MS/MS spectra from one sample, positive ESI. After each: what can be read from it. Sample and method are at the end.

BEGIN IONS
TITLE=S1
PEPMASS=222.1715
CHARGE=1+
70.0655 47 C4H8N+ (C7H12N4 lost)
72.0811 10 C4H10N+ (C7H10N4 lost)
84.0810 5 C5H10N+ (C6H10N4 lost)
84.9598 16
98.0714 10 C4H8N3+ (C7H12N2 lost)
111.0917 6 C6H11N2+ (C5H9N3 lost)
112.0869 20 C5H10N3+ (C6H10N2 lost)
114.1028 11 C5H12N3+ (C6H8N2 lost)
122.0965 13 C8H12N+ (C3H8N4 lost)
123.0917 6 C7H11N2+ (C4H9N3 lost)
135.0915 5 C8H11N2+ (C3H9N3 lost)
138.1026 24 C7H12N3+ (C4H8N2 lost)
148.0993 10
158.0127 8
163.1231 100 C10H15N2+ (CH5N3 lost)
165.1138 6 C8H13N4+ (C3H7N lost)
186.0070 5
189.0352 5
204.0180 30
204.1236 6
205.1449 23 C11H17N4+ (NH3 lost)
222.1719 33 precursor
END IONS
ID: The ion is C11H20N5+. Estimated probability 0.98. RT = 0.3 min

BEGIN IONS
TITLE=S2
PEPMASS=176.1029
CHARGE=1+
55.0547 11 C4H7+ (C2H7N3O3 lost)
56.9653 9
58.0656 11 C3H8N+ (C3H6N2O3 lost)
60.0561 31
70.0655 100 C4H8N+ (C2H6N2O3 lost)
76.0759 11 C3H10NO+ (C3H4N2O2 lost)
84.9598 17
101.0598 29 C5H9O2+ (CH5N3O lost)
112.0757 31
112.1120 12
113.0710 43 C5H9N2O+ (CH5NO2 lost)
114.0549 8 C5H8NO2+ (CH6N2O lost)
115.0866 27 C5H11N2O+ (CH3NO2 lost)
116.0706 48 C5H10NO2+ (CH4N2O lost)
130.0976 11 C5H12N3O+ (CH2O2 lost)
131.0016 14
140.1070 33
149.0122 41
158.0928 9 C6H12N3O2+ (H2O lost)
158.1178 11
159.0765 58 C6H11N2O3+ (NH3 lost)
167.0227 11
END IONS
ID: C6H14N3O3+; most likely C6H13N3O3 as [M+H]+. No structure assigned. Estimated probability 0.92. RT = 0.3 min.
Structure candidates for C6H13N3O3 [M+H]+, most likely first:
- Citrulline, NC(=O)NCCCC(N)C(=O)O: 19%
- something else: 81%

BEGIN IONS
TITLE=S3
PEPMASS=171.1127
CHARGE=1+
58.0656 7 C3H8N+ (C5H7NO2 lost)
70.0654 6 C4H8N+ (C4H7NO2 lost)
72.0447 12 C3H6NO+ (C5H9NO lost)
72.0811 12 C4H10N+ (C4H5NO2 lost)
84.0445 12 C4H6NO+ (C4H9NO lost)
84.0810 10 C5H10N+ (C3H5NO2 lost)
86.0966 6 C5H12N+ (C3H3NO2 lost)
89.0710 16 C3H9N2O+ (C5H6O lost)
100.0757 34 C5H10NO+ (C3H5NO lost)
109.0761 35 C6H9N2+ (C2H6O2 lost)
110.0600 6 C6H8NO+ (C2H7NO lost)
111.0920 11 C6H11N2+ (C2H4O2 lost)
112.0759 6 C6H10NO+ (C2H5NO lost)
114.0551 7 C5H8NO2+ (C3H7N lost)
123.0917 28 C7H11N2+ (CH4O2 lost)
126.0551 7 C6H8NO2+ (C2H7N lost)
130.0500 13
130.9667 9
148.9771 21
153.0654 8
153.1022 32 C8H13N2O+ (H2O lost)
171.1129 100 precursor
END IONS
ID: The ion is C8H15N2O2+. Estimated probability 0.99. RT = 0.4 min

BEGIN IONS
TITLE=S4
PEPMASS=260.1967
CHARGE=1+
70.0655 5 C4H8N+ (C8H18N2O3 lost)
72.0812 10 C4H10N+ (C8H16N2O3 lost)
83.0605 16 C4H7N2+ (C8H19NO3 lost)
84.0445 13 C4H6NO+ (C8H20N2O2 lost)
84.0809 93 C5H10N+ (C7H16N2O3 lost)
86.0966 100 C5H12N+ (C7H14N2O3 lost)
100.0758 5 C5H10NO+ (C7H16N2O2 lost)
114.1030 4 C5H12N3+ (C7H14O3 lost)
120.0809 5 C8H10N+ (C4H16N2O3 lost)
129.0658 5 C5H9N2O2+ (C7H17NO lost)
129.1022 49 C6H13N2O+ (C6H13NO2 lost)
130.0862 32 C6H12NO2+ (C6H14N2O lost)
132.1018 11 C6H14NO2+ (C6H12N2O lost)
147.1128 52 C6H15N2O2+ (C6H11NO lost)
196.1444 5 C10H18N3O+ (C2H8O2 lost)
197.1284 26 C10H17N2O2+ (C2H9NO lost)
201.0641 3
237.9079 3
242.1499 36
243.1337 11
243.1710 4 C12H23N2O3+ (NH3 lost)
260.1977 30 precursor
END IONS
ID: C12H26N3O3+; most likely C12H25N3O3 as [M+H]+. No structure assigned. Likely class: Carboxylic acids and derivatives. Estimated probability 0.99. RT = 0.5 min.
Structure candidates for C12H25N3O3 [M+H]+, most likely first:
- leucyllysine, CC(C)CC(N)C(=O)NC(CCCCN)C(=O)O: 13%
- isoleucyl-lysine, CCC(C)C(N)C(=O)NC(CCCCN)C(=O)O: 4%
- something else: 83%

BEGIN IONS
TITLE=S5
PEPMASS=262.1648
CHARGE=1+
50.0468 4
70.0654 9 C4H8N+ (C8H16O5 lost)
116.0708 11 C5H10NO2+ (C7H14O3 lost)
120.0806 32 C8H10N+ (C4H14O5 lost)
182.1539 25 C11H20NO+ (CH4O4 lost)
184.1332 100 C10H18NO2+ (C2H6O3 lost)
185.1359 9
191.1072 6 C12H15O2+ (H9NO3 lost)
226.1445 29 C12H20NO3+ (2 H2O lost)
262.1646 32 precursor
END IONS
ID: C12H24NO5+; most likely C12H23NO5 as [M+H]+. No structure assigned. Estimated probability 0.97. RT = 2.2 min

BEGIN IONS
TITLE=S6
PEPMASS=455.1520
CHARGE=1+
70.0654 5
72.0811 9
125.9995 6
185.0422 39 C6H10NaO5+
229.0383 7
347.0945 100 C12H20NaO10+ (C7H8O lost)
348.0981 8
445.9031 7
455.1525 98 precursor
END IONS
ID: C19H28NaO11+; most likely C19H28O11 as [M+Na]+. No structure assigned. Estimated probability 0.97. RT = 2.2 min.
Structure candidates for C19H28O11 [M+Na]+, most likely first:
- Cc1ccc(OC2OC(CO)C(O)C(O)C2OC2OC(CO)C(O)C(O)C2O)cc1 (in silico): 11%
- OCC1OC(OC2C(CO)OC(OCc3ccccc3)C(O)C2O)C(O)C(O)C1O: 5%
- something else: 84%

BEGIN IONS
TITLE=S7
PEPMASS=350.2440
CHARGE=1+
70.0656 2
72.0811 59 C4H10N+
81.0704 2
86.0967 3
98.0965 24 C6H12N+
115.1233 3
116.1071 100 C6H14NO+
133.1335 81 C6H17N2O+
134.1378 2
190.1226 48 C12H16NO+ (C7H16N2O2 lost)
218.1190 4
331.2293 2
332.2336 3
350.2440 64 precursor
END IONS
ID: C19H32N3O3+; most likely C19H31N3O3 as [M+H]+. No structure assigned. Likely class: Carboxylic acids and derivatives. Estimated probability 0.96. RT = 2.6 min

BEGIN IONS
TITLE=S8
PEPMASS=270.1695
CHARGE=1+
55.0547 19 C4H7+
83.0857 43 C6H11+ (C8H13NO4 lost)
109.0648 9 C7H9O+ (C7H15NO3 lost)
126.0914 100 C7H12NO+ (C7H12O3 lost)
127.0758 2
127.0947 4
234.1492 11 C14H20NO2+ (2 H2O lost)
252.1595 6 C14H22NO3+ (H2O lost)
270.1698 13 precursor
END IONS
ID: C14H24NO4+; most likely C14H23NO4 as [M+H]+. No structure assigned. Estimated probability 0.76. RT = 3.1 min

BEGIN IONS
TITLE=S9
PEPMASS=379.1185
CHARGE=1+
71.9527 1
91.9114 2
127.9027 1
135.0315 1
185.1337 1
199.1128 2
253.2480 1
259.1328 5 C16H19O3+ (CH5NaO3S lost)
299.1252 10 C16H20NaO4+ (CH4O2S lost)
300.1285 1
328.8436 1
361.1078 2 C17H22NaO5S+ (H2O lost)
379.1188 100 precursor
END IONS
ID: C17H24NaO6S+; most likely C17H24O6S as [M+Na]+. No structure assigned. This ion alone may not settle the call. Estimated probability 0.91. RT = 3.5 min

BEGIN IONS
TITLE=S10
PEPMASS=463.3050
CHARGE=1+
69.0703 26 C5H9+
81.0701 57 C6H9+
93.0701 44 C7H9+
95.0855 40 C7H11+
99.0808 47 C6H11O+
105.0699 27 C8H9+
107.0855 32 C8H11+
109.1014 46 C8H13+
119.0853 33 C9H11+
121.1013 27 C9H13+
133.1014 31 C10H13+
135.1169 26 C10H15+
145.1008 31 C11H13+
159.1167 55 C12H15+
173.1330 34 C13H17+
189.1276 26 C13H17O+
193.0995 28
211.1492 34 C16H19+
337.2524 37 C24H33O+ (C3H10O5 lost)
409.2737 90 C27H37O3+ (3 H2O lost)
427.2841 56 C27H39O4+ (2 H2O lost)
445.2941 100 C27H41O5+ (H2O lost)
END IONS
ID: The ion is C27H43O6+. Estimated probability 1.00. RT = 3.8 min

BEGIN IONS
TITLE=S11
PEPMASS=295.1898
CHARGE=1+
55.0548 9 C4H7+
67.0547 13 C5H7+
69.0703 9 C5H9+
81.0700 15 C6H9+
90.9765 12
93.0700 10 C7H9+
95.0857 28 C7H11+
107.0855 14 C8H11+ (C9H16O4 lost)
109.1014 10 C8H13+ (C9H14O4 lost)
121.1016 10 C9H13+ (C8H14O4 lost)
123.0805 14 C8H11O+ (C9H16O3 lost)
133.1004 9 C10H13+ (C7H14O4 lost)
135.0805 28 C9H11O+ (C8H16O3 lost)
149.0957 11 C10H13O+ (C7H14O3 lost)
151.1122 11 C10H15O+ (C7H12O3 lost)
161.0964 9 C11H13O+ (C6H14O3 lost)
213.1629 12
231.1748 65 C16H23O+ (CH2O2 + H2O lost)
249.1632 24
249.1854 14 C16H25O2+ (CH2O2 lost)
277.1796 100 C17H25O3+ (H2O lost)
277.2124 15
END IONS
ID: C17H27O4+; most likely C17H26O4 as [M+H]+. No structure assigned. Estimated probability 0.86. RT = 3.9 min

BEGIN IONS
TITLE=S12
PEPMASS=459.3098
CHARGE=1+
81.0701 38 C6H9+
93.0697 22 C7H9+
95.0854 69 C7H11+
107.0857 91 C8H11+
109.1014 100 C8H13+
111.0809 21 C7H11O+
119.0853 28 C9H11+
121.1010 28 C9H13+
135.0804 24 C9H11O+
145.1011 34 C11H13+
147.1166 22 C11H15+
157.1012 20 C12H13+
159.1173 29 C12H15+
171.1164 37 C13H15+
173.0953 20 C12H13O+
183.1162 27 C14H15+
187.1120 20 C13H15O+
247.1684 25 C16H23O2+
249.1640 24 C19H21+
251.1790 24 C19H23+
275.1641 32 C17H23O3+ (C11H20O2 lost)
441.3017 26 C28H41O4+ (H2O lost)
END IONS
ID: The ion is best explained as C28H43O5+. RT = 4.0 min

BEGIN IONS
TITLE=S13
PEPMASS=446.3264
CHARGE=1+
81.0701 16 C6H9+
95.0855 15 C7H11+
107.0855 13 C8H11+
109.1012 11 C8H13+
121.1012 11 C9H13+
131.0860 9 C10H11+
133.1017 10 C10H13+
145.1010 29 C11H13+
147.1170 17 C11H15+
159.1167 13 C12H15+
161.1321 12 C12H17+
187.1480 12 C14H19+
199.1481 15 C15H19+
213.1638 14 C16H21+
215.1797 10 C16H23+
365.2840 100 C26H37O+ (CH7NO3 lost)
366.2867 11
388.2848 46 C24H38NO3+ (C3H6O lost)
393.2794 18 C27H37O2+ (2 H2O + NH3 lost)
411.2899 46 C27H39O3+ (H2O + NH3 lost)
429.3043 11
446.3256 10 precursor
END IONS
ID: The ion is best explained as C27H44NO4+. RT = 4.0 min

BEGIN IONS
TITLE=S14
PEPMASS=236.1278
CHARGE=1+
81.0703 3
93.0704 6 C7H9+ (C6H9NO3 lost)
134.0964 27 C9H12N+ (C4H6O3 lost)
135.0809 2
137.0597 100 C8H9O2+ (C5H9NO lost)
138.0630 15
161.1334 2
176.1071 16 C11H14NO+ (C2H4O2 lost)
194.1182 8 C11H16NO2+ (C2H2O lost)
195.1025 7 C11H15O3+ (C2H3N lost)
217.1230 2
218.1190 6
236.1279 30 precursor
END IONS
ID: The ion is C13H18NO3+. Estimated probability 0.98. RT = 4.1 min

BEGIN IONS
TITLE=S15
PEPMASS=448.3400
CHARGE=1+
81.0700 20 C6H9+
95.0855 68 C7H11+
105.0698 10 C8H9+
107.0856 15 C8H11+
123.0804 10 C8H11O+
133.1011 12 C10H13+
137.0961 100 C9H13O+
145.1011 13 C11H13+
147.1168 13 C11H15+
149.0961 15 C10H13O+
159.1169 16 C12H15+
161.1324 11 C12H17+
173.1325 10 C13H17+
199.1478 11 C15H19+
337.2520 16 C24H33O+ (C3H13NO3 lost)
355.2632 50 C24H35O2+ (C3H11NO2 lost)
372.2900 14 C24H38NO2+ (C3H8O2 lost)
377.2842 22 C27H37O+ (H9NO3 lost)
390.3003 35 C24H40NO3+ (C3H6O lost)
395.2943 47 C27H39O2+ (2 H2O + NH3 lost)
413.3051 44 C27H41O3+ (H2O + NH3 lost)
448.3423 14 precursor
END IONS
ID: The ion is C27H46NO4+. Likely class: Steroids and steroid derivatives. Estimated probability 0.98. RT = 4.2 min

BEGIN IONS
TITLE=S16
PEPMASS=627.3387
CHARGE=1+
83.0860 6 C6H11+
126.0918 19 C7H12NO+
166.0870 5 C9H12NO2+
180.1025 26 C10H14NO2+
289.1528 6
299.1393 8 C17H19N2O3+
301.1549 11 C17H21N2O3+
303.1696 10 C17H23N2O3+
309.1795 16
343.1699 6 C24H23O2+
359.1614 21 C19H23N2O5+
361.1798 6 C24H25O3+
377.1708 100 C19H25N2O6+
377.2093 5
466.2340 58 C26H32N3O5+ (C7H15NO3 lost)
484.2463 12
502.2548 44 C26H36N3O7+ (C7H11NO lost)
591.3214 9
END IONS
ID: C33H47N4O8+; most likely C33H46N4O8 as [M+H]+. No structure assigned. Likely class: Tetrapyrroles and derivatives. Estimated probability 0.92. RT = 4.4 min

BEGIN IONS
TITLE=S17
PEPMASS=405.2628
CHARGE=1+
81.0703 16 C6H9+
93.0702 13 C7H9+
95.0859 14 C7H11+
107.0859 15 C8H11+
109.1013 7 C8H13+
119.0859 12 C9H11+
121.1013 7 C9H13+
133.1018 16 C10H13+
135.1174 12 C10H15+
143.0859 7 C11H11+
145.1016 12 C11H13+
147.1176 16 C11H15+
157.1016 11 C12H13+
159.1177 16 C12H15+
161.1334 7
173.0965 16 C12H13O+
175.1120 7 C12H15O+
333.2229 6 C24H29O+ (H8O4 lost)
351.2314 29 C24H31O2+ (3 H2O lost)
369.2419 54 C24H33O3+ (2 H2O lost)
387.2533 53 C24H35O4+ (H2O lost)
405.2646 100 precursor
END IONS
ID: Level 3: related to the [M+H]+ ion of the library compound, CC(CCC(=O)O)C1CCC2C3C(=O)CC4CC(=O)CCC4(C)C3CCC12C, with +O (+15.9949 Da). That gives C24H36O5 ([M+H]+). Treat the relationship as a lead only. RT = 4.4 min

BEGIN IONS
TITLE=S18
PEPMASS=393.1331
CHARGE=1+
81.0700 4
95.0856 4 C7H11+
109.1012 3
143.0863 2
145.1009 2
147.1169 2
157.1012 14 C12H13+
169.1011 3
171.1165 3
179.0341 100 C9H7O4+
180.0380 2
183.1166 4 C14H15+
189.1275 3
197.0440 8 C9H9O5+ (C14H12O lost)
197.1327 4 C15H17+ (C8H4O6 lost)
209.1323 7 C16H17+ (C7H4O6 lost)
213.1637 3
213.9859 2
223.1469 2
241.1568 2
299.0916 31 C17H15O5+ (C6H6O lost)
393.1301 3 precursor
END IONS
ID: The ion is C23H21O6+. Likely class: Diarylheptanoids. Estimated probability 0.99. RT = 4.8 min.
Structure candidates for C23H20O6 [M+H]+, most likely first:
- COc1cc(O)c(Cc2ccccc2O)c(O)c1C(=O)C=Cc1ccc(O)cc1: 16%
- COc1cc(O)c(Cc2ccccc2O)c2c1C(=O)CC(c1ccc(O)cc1)O2 (in silico): 3%
- Methylphelligrin B, COc1cc(O)c2c(c1Cc1ccccc1O)OC(c1ccc(O)cc1)CC2=O: 3%
- something else: 78%

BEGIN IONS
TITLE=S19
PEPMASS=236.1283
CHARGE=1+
134.0966 82 C9H12N+ (C4H6O3 lost)
135.0997 4
146.0961 2
148.1125 2
158.0965 2
175.0988 2
176.1072 45 C11H14NO+ (C2H4O2 lost)
194.1177 26 C11H16NO2+ (C2H2O lost)
200.1067 2
218.1179 19 C13H16NO2+ (H2O lost)
236.1284 100 precursor
END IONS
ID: C13H18NO3+; most likely C13H17NO3 as [M+H]+. No structure assigned. Estimated probability 0.99. RT = 4.9 min

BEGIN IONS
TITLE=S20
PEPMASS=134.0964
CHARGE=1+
63.9947 1
67.0545 1 C5H7+ (C4H5N lost)
74.9310 1
79.0546 6 C6H7+ (C3H5N lost)
82.9268 1
91.0544 9 C7H7+ (C2H5N lost)
92.9496 1
93.0700 11 C7H9+ (C2H3N lost)
105.0701 12 C8H9+ (CH3N lost)
107.0485 1
107.0856 10 C8H11+ (HCN lost)
115.0540 1
117.0704 8 C9H9+ (NH3 lost)
119.0732 2
134.0965 100 precursor
END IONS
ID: The ion is C9H12N+. Estimated probability 0.99. Co-elutes with S19, which gives this ion as a fragment: possibly formed in the source. RT = 4.9 min

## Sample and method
Species: Rattus norvegicus
Instrument: Q Exactive
Preparation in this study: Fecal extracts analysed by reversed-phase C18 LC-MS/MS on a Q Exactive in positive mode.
Material: feces
Treatment: control diet
Setting: chronic disruption of rhythms
Dataset: ONR Primary - Rat - fecal
Repository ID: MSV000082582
